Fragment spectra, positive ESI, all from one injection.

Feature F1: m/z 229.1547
Small peaks, <10% | 70.0654 [C4H8N+],140.1071 [C8H14NO+ (loss of C3H7NO2)],142.0862 [C7H12NO2+ (loss of C4H9NO)],157.0968 [C7H13N2O2+ (loss of C4H8O)]
Big peaks, >40% | 158.1174 [C8H16NO2+ (loss of C3H5NO)],229.1546 [precursor]
Annotation: Likely formula C11H20N2O3 ([M+H]+, ion C11H21N2O3+). Estimated probability 0.84. Observed at 0.4 min.

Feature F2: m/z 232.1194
Small peaks, <10% | 69.0700 [C5H9+],73.0651 [C4H9O+],79.0544 [C6H7+],90.0914,104.1069,173.0810,214.1235,214.1422
Mid-size peaks, 10-40% | 97.0647 [C6H9O+],136.0617 [C5H6N5+ (loss of C6H8O)]
Big peaks, >40% | 232.1188 [precursor]
Annotation: Best ion formula, uncertain: C11H14N5O+. Estimated probability 0.74. Observed at 0.5 min.

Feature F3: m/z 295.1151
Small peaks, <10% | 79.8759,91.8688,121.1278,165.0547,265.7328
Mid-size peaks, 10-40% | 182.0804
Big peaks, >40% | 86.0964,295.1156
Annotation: Unassigned. Observed at 1.2 min.

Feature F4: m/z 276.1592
Small peaks, <10% | 157.1045
Mid-size peaks, 10-40% | 101.0598 [C5H9O2+],121.0646 [C8H9O+],156.1015 [C8H14NO2+],176.1068 [C11H14NO+]
Big peaks, >40% | 276.1594 [precursor]
Annotation: Likely formula C16H21NO3 ([M+H]+, ion C16H22NO3+). Estimated probability 0.78. Observed at 1.2 min.

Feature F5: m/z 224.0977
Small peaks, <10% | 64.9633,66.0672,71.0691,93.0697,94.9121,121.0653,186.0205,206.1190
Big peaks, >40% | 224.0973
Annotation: No annotation. Observed at 1.3 min.

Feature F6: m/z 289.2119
Small peaks, <10% | 100.0756 [C5H10NO+],101.0598 [C5H9O2+],130.0859 [C6H12NO2+],158.1174 [C8H16NO2+],229.1904 [C12H25N2O2+ (loss of C2H4O2)],247.2264
Mid-size peaks, 10-40% | 88.0757 [C4H10NO+],130.1224 [C7H16NO+]
Big peaks, >40% | 172.1331 [C9H18NO2+],247.2015 [C12H27N2O3+ (loss of C2H2O)],271.2015 [C14H27N2O3+ (loss of H2O)],289.2126 [precursor]
Annotation: Likely formula C14H28N2O4 ([M+H]+, ion C14H29N2O4+). Estimated probability 0.99. Observed at 1.4 min.

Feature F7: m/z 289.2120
Small peaks, <10% | 101.0595 [C5H9O2+],123.0440 [C7H7O2+],130.0860 [C6H12NO2+],229.1908 [C12H25N2O2+ (loss of C2H4O2)]
Mid-size peaks, 10-40% | 88.0757 [C4H10NO+],130.1225 [C7H16NO+]
Big peaks, >40% | 172.1330 [C9H18NO2+],247.2014 [C12H27N2O3+ (loss of C2H2O)],271.2013 [C14H27N2O3+ (loss of H2O)],289.2119 [precursor]
Annotation: Likely formula C14H28N2O4 ([M+H]+, ion C14H29N2O4+). Estimated probability 0.99. Observed at 1.8 min.

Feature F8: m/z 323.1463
Small peaks, <10% | 63.9976,265.1030,274.7647
Mid-size peaks, 10-40% | 305.1354 [C15H22NaO5+ (loss of H2O)]
Big peaks, >40% | 323.1457 [precursor]
Annotation: Ion formula C15H24NaO6+; adduct and structure open. Estimated probability 0.93. Observed at 1.9 min.

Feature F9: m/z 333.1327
Small peaks, <10% | 52.0164,54.0541,91.8684,107.0073,325.3657
Mid-size peaks, 10-40% | 147.0437 [C9H7O2+]
Big peaks, >40% | 137.0597 [C8H9O2+],167.0702 [C9H11O3+]
Annotation: Ion formula C18H21O6+; adduct and structure open. Estimated probability 1.00. Observed at 2.1 min.

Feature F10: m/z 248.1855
Small peaks, <10% | 56.0499 [C3H6N+],67.0545 [C5H7+],72.0446 [C3H6NO+],81.0701 [C6H9+],95.0856 [C7H11+],98.0600 [C5H8NO+],109.1009 [C8H13+],149.1322 [C11H17+ (loss of CH9NO4)],166.1596 [C11H20N+ (loss of CH6O4)],195.1381 [C12H19O2+ (loss of 2 H2O + NH3)],216.0886
Mid-size peaks, 10-40% | 62.0604 [C2H8NO+],74.0603 [C3H8NO+],160.0758,194.1536 [C12H20NO+ (loss of 3 H2O)]
Big peaks, >40% | 212.1642 [C12H22NO2+ (loss of 2 H2O)],230.1751 [C12H24NO3+ (loss of H2O)],248.1855 [precursor]
Annotation: Likely formula C12H25NO4 ([M+H]+, ion C12H26NO4+). Estimated probability 0.94. Observed at 2.2 min.

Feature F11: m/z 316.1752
Small peaks, <10% | 52.9456,60.9797,70.0656,76.8876,78.9435,95.0850 [C7H11+],109.0638 [C7H9O+],121.1015,123.1167 [C9H15+],131.0853 [C10H11+],145.1012,147.0806 [C10H11O+],161.1301,201.1275 [C14H17O+],207.1379 [C13H19O2+],265.1443,280.0533
Mid-size peaks, 10-40% | 102.0912,133.1010,143.0854 [C11H11+],144.1018,189.0913 [C12H13O2+],189.1271 [C13H17O+],199.1113 [C14H15O+],235.1330 [C14H19O3+ (loss of CH7NO3)],245.1170 [C15H17O3+ (loss of H9NO3)],263.1268 [C15H19O4+ (loss of 2 H2O + NH3)],280.1906,298.2013,299.1490 [C15H23O6+ (loss of NH3)],316.1775 [precursor]
Big peaks, >40% | 171.1167 [C13H15+],217.1221 [C14H17O2+ (loss of CH9NO4)],281.1382 [C15H21O5+ (loss of H2O + NH3)]
Annotation: Ion formula C15H26NO6+; adduct and structure open. Estimated probability 1.00. Observed at 2.4 min.

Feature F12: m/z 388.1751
Small peaks, <10% | 123.0438 [C7H7O2+],388.1748 [precursor]
Mid-size peaks, 10-40% | 151.0389 [C8H7O3+]
Big peaks, >40% | 86.0964 [C5H12N+],303.0861 [C16H15O6+ (loss of C5H11N)]
Annotation: Ion formula C21H26NO6+; adduct and structure open. Class: Flavonoids. Estimated probability 0.99. Observed at 2.4 min.

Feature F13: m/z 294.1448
Small peaks, <10% | 136.0505 [C6H6N3O+],162.0661 [C8H8N3O+],174.0662 [C9H8N3O+],230.1287 [C13H16N3O+ (loss of CH2O2 + H2O)],240.1141,276.1957
Big peaks, >40% | 148.0504 [C7H6N3O+],258.1235 [C14H16N3O2+ (loss of 2 H2O)],276.1340 [C14H18N3O3+ (loss of H2O)],294.1436 [precursor]
Annotation: Likely formula C14H19N3O4 ([M+H]+, ion C14H20N3O4+). Estimated probability 0.95. Observed at 2.4 min.

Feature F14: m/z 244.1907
Small peaks, <10% | 84.0808 [C5H10N+],116.0705 [C5H10NO2+],180.1744 [C12H22N+ (loss of CH2O2 + H2O)],185.1168,198.1850 [C12H24NO+ (loss of CH2O2)],208.1693
Mid-size peaks, 10-40% | 69.0701 [C5H9+],70.0653 [C4H8N+],100.0755 [C5H10NO+]
Big peaks, >40% | 128.0704 [C6H10NO2+],226.1801 [C13H24NO2+ (loss of H2O)],244.1913 [precursor]
Annotation: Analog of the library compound (CCCCCC(O)C=CCNC(C(=O)O)C(C)C); mass difference -14.0157, -CH2. Likely C13H25NO3, observed as [M+H]+. The link is tentative. Observed at 2.6 min.

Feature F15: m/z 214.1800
Small peaks, <10% | 55.0547 [C4H7+],60.0448 [C2H6NO+],67.0545 [C5H7+],69.0701 [C5H9+],71.0128 [C3H3O2+],81.0698 [C6H9+],83.0856 [C6H11+],93.0696 [C7H9+],99.0439 [C5H7O2+],108.0524,109.1010 [C8H13+],111.0804 [C7H11O+],154.1225 [C9H16NO+ (loss of C3H8O)],164.0783,168.0734,196.0938,196.1692 [C12H22NO+ (loss of H2O)]
Mid-size peaks, 10-40% | 95.0854 [C7H11+]
Big peaks, >40% | 155.1065 [C9H15O2+ (loss of C3H9N)],214.1797 [precursor]
Annotation: Ion formula C12H24NO2+; adduct and structure open. Estimated probability 0.95. Observed at 2.7 min.

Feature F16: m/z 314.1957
Small peaks, <10% | 100.0757 [C5H10NO+],142.0863 [C7H12NO2+]
Big peaks, >40% | 128.0705 [C6H10NO2+],268.1905 [C15H26NO3+ (loss of CH2O2)],314.1977 [precursor]
Annotation: Likely formula C16H27NO5 ([M+H]+, ion C16H28NO5+). Estimated probability 0.72. Observed at 2.7 min.

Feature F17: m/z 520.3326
Small peaks, <10% | 85.0526,101.9511,158.1171 [C8H16NO2+],503.0887,503.3076
Mid-size peaks, 10-40% | 87.0440 [C4H7O2+],177.1118 [C8H17O4+]
Big peaks, >40% | 89.0597 [C4H9O2+],133.0859
Annotation: Ion formula C22H50NO12+; adduct and structure open. Class: Organooxygen compounds. Estimated probability 0.98. Observed at 2.9 min.

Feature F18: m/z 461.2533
Mid-size peaks, 10-40% | 69.0700 [C5H9+],95.0855 [C7H11+],99.0440 [C5H7O2+],107.0855 [C8H11+],119.0855 [C9H11+],121.1011,133.1009,145.1010,147.1167 [C11H15+],157.1011 [C12H13+],159.1168 [C12H15+],161.0988,171.1163 [C13H15+],175.1118 [C12H15O+],183.1169 [C14H15+],187.1116 [C13H15O+],205.1221 [C13H17O2+],218.1384,319.2066,323.2003 [C22H27O2+],337.2162 [C23H29O2+],379.2275 [C25H31O3+ (loss of CH6O4)],397.2383
Big peaks, >40% | 136.0618,149.0962 [C10H13O+],160.0968,191.1064 [C12H15O2+],355.2264 [C23H31O3+],365.2120 [C24H29O3+ (loss of C2H8O4)],383.2220 [C24H31O4+ (loss of C2H6O3)],401.2314 [C24H33O5+ (loss of C2H4O2)],407.2221 [C26H31O4+ (loss of 3 H2O)],415.2478 [C25H35O5+ (loss of CH2O2)],425.2308 [C26H33O5+ (loss of 2 H2O)],443.2415 [C26H35O6+ (loss of H2O)],461.2520 [precursor]
Annotation: Ion formula C26H37O7+; adduct and structure open. Estimated probability 1.00. Observed at 3.4 min.

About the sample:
Source given for the study: environmental samples
Mass spectrometer: Q Exactive
Method: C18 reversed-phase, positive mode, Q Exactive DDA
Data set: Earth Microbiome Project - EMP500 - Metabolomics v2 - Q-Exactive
